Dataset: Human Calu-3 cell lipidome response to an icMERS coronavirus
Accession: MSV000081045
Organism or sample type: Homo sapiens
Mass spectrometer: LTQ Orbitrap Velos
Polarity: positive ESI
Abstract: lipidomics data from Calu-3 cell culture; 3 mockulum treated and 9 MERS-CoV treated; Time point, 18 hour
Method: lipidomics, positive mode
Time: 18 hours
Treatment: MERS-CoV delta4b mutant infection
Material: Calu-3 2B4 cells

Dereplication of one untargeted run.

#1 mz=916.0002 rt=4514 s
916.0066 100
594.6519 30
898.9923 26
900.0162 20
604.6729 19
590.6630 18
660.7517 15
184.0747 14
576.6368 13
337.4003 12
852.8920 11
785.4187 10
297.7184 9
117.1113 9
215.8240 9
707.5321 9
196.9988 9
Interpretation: No confident match or formula.

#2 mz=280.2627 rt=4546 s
280.2634 100 precursor
263.2369 63 C18H31O+ loss of NH3
245.2264 37 C18H29+ loss of H2O + NH3
95.0853 6 C7H11+
109.1010 6 C8H13+
165.1638 5 C12H21+
149.1325 5 C11H17+
151.1482 4 C11H19+
123.1167 4 C9H15+
135.1169 4 C10H15+
114.0912 4 C6H12NO+
179.1796 4 C13H23+
161.1324 4
128.1068 4 C7H14NO+
163.1483 4 C12H19+
184.1700 4 C11H22NO+ loss of C7H12
142.1226 4 C8H16NO+
147.1166 4 C11H15+
156.1385 3 C9H18NO+
175.1480 3
198.1856 3 C12H24NO+ loss of C6H10
170.1540 3 C10H20NO+
Interpretation: Ion formula C18H34NO+; adduct and structure open. Likely class: Fatty Acyls.

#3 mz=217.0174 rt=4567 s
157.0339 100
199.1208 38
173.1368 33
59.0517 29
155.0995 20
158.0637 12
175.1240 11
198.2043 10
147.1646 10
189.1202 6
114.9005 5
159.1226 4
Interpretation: No annotation.
